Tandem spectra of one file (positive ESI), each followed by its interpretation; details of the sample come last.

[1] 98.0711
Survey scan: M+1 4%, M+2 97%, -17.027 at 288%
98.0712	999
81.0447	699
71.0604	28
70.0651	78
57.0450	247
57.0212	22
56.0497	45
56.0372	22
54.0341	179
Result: Composition C4H8N3+; not identified further. (p = 1.00). RT = 1.7 min.
Assigned peaks: 54.0341 C3H4N+ | 56.0497 C3H6N+ | 57.0450 C2H5N2+ | 71.0604 C3H7N2+ | 81.0447 C4H5N2+ | 98.0712 precursor

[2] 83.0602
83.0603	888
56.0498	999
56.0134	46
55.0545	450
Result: Likely formula C4H6N2 ([M+H]+, ion C4H7N2+). (p = 0.93). RT = 1.7 min.
Assigned peaks: 56.0498 C3H6N+ | 83.0603 precursor
Chance of each structure for C4H6N2 [M+H]+: 0.19 Fomepizole, Cc1cn[nH]c1 | 0.05 4-methylimidazole, Cc1cnc[nH]1 | 0.04 N-methylpyrazole, Cn1cccn1 | 0.03 5-methyl-1H-pyrazole, Cc1ccn[nH]1 | 0.03 1-Methylimidazole, Cn1ccnc1 | 0.66 other

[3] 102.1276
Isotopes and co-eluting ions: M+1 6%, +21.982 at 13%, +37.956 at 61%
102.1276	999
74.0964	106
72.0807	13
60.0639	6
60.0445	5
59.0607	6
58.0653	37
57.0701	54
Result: Likely formula C6H15N ([M+H]+, ion C6H16N+). (p = 0.92). RT = 1.8 min.
Assigned peaks: 57.0701 C4H9+ | 58.0653 C3H8N+ | 72.0807 C4H10N+ | 74.0964 C4H12N+ | 102.1276 precursor
Chance of each structure for C6H15N [M+H]+: 0.45 Triethylamine, CCN(CC)CC | 0.55 other

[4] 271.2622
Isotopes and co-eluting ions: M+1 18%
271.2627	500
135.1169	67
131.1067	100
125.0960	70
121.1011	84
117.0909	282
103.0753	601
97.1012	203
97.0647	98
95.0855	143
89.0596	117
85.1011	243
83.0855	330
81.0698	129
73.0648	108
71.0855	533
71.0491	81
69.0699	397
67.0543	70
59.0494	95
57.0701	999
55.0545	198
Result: Likely formula C17H34O2 ([M+H]+, ion C17H35O2+). Class: Fatty Acyls. (p = 0.99). RT = 1.8 min.
Assigned peaks: 55.0545 C4H7+ | 57.0701 C4H9+ | 59.0494 C3H7O+ | 67.0543 C5H7+ | 69.0699 C5H9+ | 71.0491 C4H7O+ | 71.0855 C5H11+ | 73.0648 C4H9O+ | 81.0698 C6H9+ | 83.0855 C6H11+ | 85.1011 C6H13+ | 95.0855 C7H11+ | 97.0647 C6H9O+ | 97.1012 C7H13+ | 103.0753 C5H11O2+ | 117.0909 C6H13O2+ | 121.1011 C9H13+ | 125.0960 C8H13O+ | 131.1067 C7H15O2+ | 135.1169 C10H15+ | 271.2627 precursor
Chance of each structure for C17H34O2 [M+H]+: 0.19 Methyl hexadecanoate, CCCCCCCCCCCCCCCC(=O)OC | 0.81 other

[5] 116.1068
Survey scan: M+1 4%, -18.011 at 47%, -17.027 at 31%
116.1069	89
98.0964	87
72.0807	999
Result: Composition C6H14NO+; not identified further. (p = 1.00). RT = 1.8 min.
Assigned peaks: 72.0807 C4H10N+ | 98.0964 C6H12N+ | 116.1069 precursor

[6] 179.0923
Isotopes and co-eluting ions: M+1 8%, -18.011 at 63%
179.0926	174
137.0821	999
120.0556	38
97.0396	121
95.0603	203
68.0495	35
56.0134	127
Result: Composition C8H11N4O+; not identified further. (p = 1.00). RT = 1.9 min.
Assigned peaks: 56.0134 C2H2NO+ | 95.0603 C5H7N2+ | 97.0396 C4H5N2O+ | 137.0821 C6H9N4+ | 179.0926 precursor

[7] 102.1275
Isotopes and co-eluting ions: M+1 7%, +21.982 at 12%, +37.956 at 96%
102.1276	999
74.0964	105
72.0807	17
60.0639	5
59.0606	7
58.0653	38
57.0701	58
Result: Likely formula C6H15N ([M+H]+, ion C6H16N+). Class: Organonitrogen compounds. (p = 0.92). RT = 1.9 min.
Assigned peaks: 57.0701 C4H9+ | 58.0653 C3H8N+ | 72.0807 C4H10N+ | 74.0964 C4H12N+ | 102.1276 precursor
Chance of each structure for C6H15N [M+H]+: 0.45 Triethylamine, CCN(CC)CC | 0.55 other

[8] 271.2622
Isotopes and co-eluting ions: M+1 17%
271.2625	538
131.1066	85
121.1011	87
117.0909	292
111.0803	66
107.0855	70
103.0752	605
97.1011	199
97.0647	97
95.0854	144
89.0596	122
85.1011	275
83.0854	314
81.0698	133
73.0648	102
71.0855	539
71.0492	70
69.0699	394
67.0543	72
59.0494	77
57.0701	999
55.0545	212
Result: Likely formula C17H34O2 ([M+H]+, ion C17H35O2+). Class: Fatty Acyls. (p = 0.99). RT = 1.9 min.
Assigned peaks: 55.0545 C4H7+ | 57.0701 C4H9+ | 59.0494 C3H7O+ | 67.0543 C5H7+ | 69.0699 C5H9+ | 71.0492 C4H7O+ | 71.0855 C5H11+ | 73.0648 C4H9O+ | 81.0698 C6H9+ | 83.0854 C6H11+ | 85.1011 C6H13+ | 95.0854 C7H11+ | 97.0647 C6H9O+ | 97.1011 C7H13+ | 103.0752 C5H11O2+ | 107.0855 C8H11+ | 111.0803 C7H11O+ | 117.0909 C6H13O2+ | 121.1011 C9H13+ | 131.1066 C7H15O2+ | 271.2625 precursor
Chance of each structure for C17H34O2 [M+H]+: 0.19 Methyl hexadecanoate, CCCCCCCCCCCCCCCC(=O)OC | 0.81 other

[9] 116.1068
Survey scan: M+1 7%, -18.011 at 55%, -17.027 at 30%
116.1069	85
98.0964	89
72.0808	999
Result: Composition C6H14NO+; not identified further. (p = 1.00). RT = 1.9 min.
Assigned peaks: 72.0808 C4H10N+ | 98.0964 C6H12N+ | 116.1069 precursor

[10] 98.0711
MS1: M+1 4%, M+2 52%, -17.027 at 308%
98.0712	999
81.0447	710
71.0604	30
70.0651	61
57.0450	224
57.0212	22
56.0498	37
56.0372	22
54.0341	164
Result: Composition C4H8N3+; not identified further. (p = 1.00). RT = 1.9 min.
Assigned peaks: 54.0341 C3H4N+ | 56.0498 C3H6N+ | 57.0450 C2H5N2+ | 71.0604 C3H7N2+ | 81.0447 C4H5N2+ | 98.0712 precursor

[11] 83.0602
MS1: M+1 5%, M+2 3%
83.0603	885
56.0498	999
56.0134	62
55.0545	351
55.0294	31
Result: Likely formula C4H6N2 ([M+H]+, ion C4H7N2+). (p = 0.90). RT = 2.0 min.
Assigned peaks: 56.0498 C3H6N+ | 83.0603 precursor
Chance of each structure for C4H6N2 [M+H]+: 0.33 Fomepizole, Cc1cn[nH]c1 | 0.05 2-Methylimidazole, Cc1ncc[nH]1 | 0.04 4-methylimidazole, Cc1cnc[nH]1 | 0.58 other

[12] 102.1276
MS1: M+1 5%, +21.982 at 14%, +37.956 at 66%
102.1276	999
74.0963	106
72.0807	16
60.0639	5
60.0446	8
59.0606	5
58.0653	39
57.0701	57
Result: Likely formula C6H15N ([M+H]+, ion C6H16N+). Class: Organonitrogen compounds. (p = 0.92). RT = 2.0 min.
Assigned peaks: 57.0701 C4H9+ | 58.0653 C3H8N+ | 72.0807 C4H10N+ | 74.0963 C4H12N+ | 102.1276 precursor
Chance of each structure for C6H15N [M+H]+: 0.45 Triethylamine, CCN(CC)CC | 0.55 other

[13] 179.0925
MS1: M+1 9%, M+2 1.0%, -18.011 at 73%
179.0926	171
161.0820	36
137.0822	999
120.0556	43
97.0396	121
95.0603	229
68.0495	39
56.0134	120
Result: Composition C8H11N4O+; not identified further. (p = 1.00). RT = 2.0 min.
Assigned peaks: 56.0134 C2H2NO+ | 95.0603 C5H7N2+ | 97.0396 C4H5N2O+ | 120.0556 C6H6N3+ | 137.0822 C6H9N4+ | 179.0926 precursor

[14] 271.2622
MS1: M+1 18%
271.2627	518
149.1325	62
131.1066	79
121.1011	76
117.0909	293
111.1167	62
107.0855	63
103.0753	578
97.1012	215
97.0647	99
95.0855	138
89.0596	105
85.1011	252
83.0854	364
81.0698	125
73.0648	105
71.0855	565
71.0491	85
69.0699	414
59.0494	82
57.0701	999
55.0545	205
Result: Likely formula C17H34O2 ([M+H]+, ion C17H35O2+). Class: Fatty Acyls. (p = 0.99). RT = 2.0 min.
Assigned peaks: 55.0545 C4H7+ | 57.0701 C4H9+ | 59.0494 C3H7O+ | 69.0699 C5H9+ | 71.0491 C4H7O+ | 71.0855 C5H11+ | 73.0648 C4H9O+ | 81.0698 C6H9+ | 83.0854 C6H11+ | 85.1011 C6H13+ | 95.0855 C7H11+ | 97.0647 C6H9O+ | 97.1012 C7H13+ | 103.0753 C5H11O2+ | 107.0855 C8H11+ | 111.1167 C8H15+ | 117.0909 C6H13O2+ | 121.1011 C9H13+ | 131.1066 C7H15O2+ | 149.1325 C11H17+ | 271.2627 precursor
Chance of each structure for C17H34O2 [M+H]+: 0.19 Methyl hexadecanoate, CCCCCCCCCCCCCCCC(=O)OC | 0.81 other

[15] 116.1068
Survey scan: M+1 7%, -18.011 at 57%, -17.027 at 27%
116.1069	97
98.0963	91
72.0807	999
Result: Composition C6H14NO+; not identified further. (p = 1.00). RT = 2.0 min.
Assigned peaks: 72.0807 C4H10N+ | 98.0963 C6H12N+ | 116.1069 precursor

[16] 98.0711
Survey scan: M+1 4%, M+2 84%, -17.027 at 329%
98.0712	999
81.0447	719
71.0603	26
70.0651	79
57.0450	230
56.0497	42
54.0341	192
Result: Composition C4H8N3+; not identified further. (p = 1.00). RT = 2.1 min.
Assigned peaks: 54.0341 C3H4N+ | 56.0497 C3H6N+ | 57.0450 C2H5N2+ | 81.0447 C4H5N2+ | 98.0712 precursor

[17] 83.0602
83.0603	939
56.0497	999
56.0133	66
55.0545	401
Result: Likely formula C4H6N2 ([M+H]+, ion C4H7N2+). (p = 0.91). RT = 2.1 min.
Assigned peaks: 56.0497 C3H6N+ | 83.0603 precursor
Chance of each structure for C4H6N2 [M+H]+: 0.22 Fomepizole, Cc1cn[nH]c1 | 0.04 4-methylimidazole, Cc1cnc[nH]1 | 0.74 other

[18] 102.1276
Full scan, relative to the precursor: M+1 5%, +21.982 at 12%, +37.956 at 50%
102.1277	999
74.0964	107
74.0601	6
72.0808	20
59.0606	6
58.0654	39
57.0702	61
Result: Likely formula C6H15N ([M+H]+, ion C6H16N+). (p = 0.92). RT = 2.1 min.
Assigned peaks: 57.0702 C4H9+ | 58.0654 C3H8N+ | 72.0808 C4H10N+ | 74.0964 C4H12N+ | 102.1277 precursor
Chance of each structure for C6H15N [M+H]+: 0.45 Triethylamine, CCN(CC)CC | 0.55 other

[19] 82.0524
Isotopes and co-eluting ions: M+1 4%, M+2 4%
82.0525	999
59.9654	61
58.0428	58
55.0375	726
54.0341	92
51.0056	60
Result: Unknown. RT = 2.1 min

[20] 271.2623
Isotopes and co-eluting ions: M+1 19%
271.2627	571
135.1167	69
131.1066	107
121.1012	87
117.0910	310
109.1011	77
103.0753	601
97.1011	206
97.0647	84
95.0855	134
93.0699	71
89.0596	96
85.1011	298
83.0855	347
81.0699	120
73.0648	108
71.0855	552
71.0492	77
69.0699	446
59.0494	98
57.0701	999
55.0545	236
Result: Likely formula C17H34O2 ([M+H]+, ion C17H35O2+). (p = 0.99). RT = 2.1 min.
Assigned peaks: 55.0545 C4H7+ | 57.0701 C4H9+ | 59.0494 C3H7O+ | 69.0699 C5H9+ | 71.0492 C4H7O+ | 71.0855 C5H11+ | 73.0648 C4H9O+ | 81.0699 C6H9+ | 83.0855 C6H11+ | 85.1011 C6H13+ | 93.0699 C7H9+ | 95.0855 C7H11+ | 97.0647 C6H9O+ | 97.1011 C7H13+ | 103.0753 C5H11O2+ | 109.1011 C8H13+ | 117.0910 C6H13O2+ | 121.1012 C9H13+ | 131.1066 C7H15O2+ | 135.1167 C10H15+ | 271.2627 precursor
Chance of each structure for C17H34O2 [M+H]+: 0.19 Methyl hexadecanoate, CCCCCCCCCCCCCCCC(=O)OC | 0.81 other

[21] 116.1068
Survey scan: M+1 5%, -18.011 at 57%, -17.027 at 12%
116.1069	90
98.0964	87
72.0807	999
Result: Composition C6H14NO+; not identified further. (p = 1.00). RT = 2.1 min.
Assigned peaks: 72.0807 C4H10N+ | 98.0964 C6H12N+ | 116.1069 precursor

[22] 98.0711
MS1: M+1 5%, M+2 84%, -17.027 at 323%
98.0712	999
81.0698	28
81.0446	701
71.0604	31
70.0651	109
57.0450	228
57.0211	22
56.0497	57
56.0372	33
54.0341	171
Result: Composition C4H8N3+; not identified further. (p = 1.00). RT = 2.2 min.
Assigned peaks: 54.0341 C3H4N+ | 56.0497 C3H6N+ | 57.0450 C2H5N2+ | 71.0604 C3H7N2+ | 81.0446 C4H5N2+ | 98.0712 precursor

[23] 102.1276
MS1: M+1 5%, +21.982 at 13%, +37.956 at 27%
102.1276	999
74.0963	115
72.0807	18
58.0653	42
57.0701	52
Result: Likely formula C6H15N ([M+H]+, ion C6H16N+). Class: Organonitrogen compounds. (p = 0.91). RT = 2.2 min.
Assigned peaks: 57.0701 C4H9+ | 58.0653 C3H8N+ | 72.0807 C4H10N+ | 74.0963 C4H12N+ | 102.1276 precursor
Chance of each structure for C6H15N [M+H]+: 0.41 Triethylamine, CCN(CC)CC | 0.11 hexylamine, CCCCCCN | 0.07 methanidyl(pentan-2-yl)azanium, [CH2-][NH2+]C(C)CCC | 0.41 other

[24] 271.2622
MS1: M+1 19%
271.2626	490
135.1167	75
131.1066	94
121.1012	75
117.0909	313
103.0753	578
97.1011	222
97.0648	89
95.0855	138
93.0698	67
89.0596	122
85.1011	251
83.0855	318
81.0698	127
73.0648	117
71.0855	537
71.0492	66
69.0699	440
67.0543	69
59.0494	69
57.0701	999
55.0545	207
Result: Likely formula C17H34O2 ([M+H]+, ion C17H35O2+). Class: Fatty Acyls. (p = 0.99). RT = 2.3 min.
Assigned peaks: 55.0545 C4H7+ | 57.0701 C4H9+ | 59.0494 C3H7O+ | 67.0543 C5H7+ | 69.0699 C5H9+ | 71.0492 C4H7O+ | 71.0855 C5H11+ | 73.0648 C4H9O+ | 81.0698 C6H9+ | 83.0855 C6H11+ | 85.1011 C6H13+ | 93.0698 C7H9+ | 95.0855 C7H11+ | 97.0648 C6H9O+ | 97.1011 C7H13+ | 103.0753 C5H11O2+ | 117.0909 C6H13O2+ | 121.1012 C9H13+ | 131.1066 C7H15O2+ | 135.1167 C10H15+ | 271.2626 precursor
Chance of each structure for C17H34O2 [M+H]+: 0.19 Methyl hexadecanoate, CCCCCCCCCCCCCCCC(=O)OC | 0.81 other

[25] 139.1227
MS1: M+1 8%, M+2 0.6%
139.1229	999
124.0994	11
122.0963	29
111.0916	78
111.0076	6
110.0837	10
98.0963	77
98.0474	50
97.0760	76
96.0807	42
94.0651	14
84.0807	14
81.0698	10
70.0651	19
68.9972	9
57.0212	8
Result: Composition C8H15N2+; not identified further. (p = 0.98). RT = 2.3 min.
Assigned peaks: 70.0651 C4H8N+ | 81.0698 C6H9+ | 84.0807 C5H10N+ | 94.0651 C6H8N+ | 96.0807 C6H10N+ | 97.0760 C5H9N2+ | 98.0963 C6H12N+ | 111.0916 C6H11N2+ | 122.0963 C8H12N+ | 139.1229 precursor

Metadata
Sample origin: Mus musculus
Instrument: Thermo Exactive Plus Orbitrap
Method: HILIC, positive mode
Material: bone marrow-derived macrophages
Genotype: wild type
Treatment: cystine starvation
Time: 9 h
Run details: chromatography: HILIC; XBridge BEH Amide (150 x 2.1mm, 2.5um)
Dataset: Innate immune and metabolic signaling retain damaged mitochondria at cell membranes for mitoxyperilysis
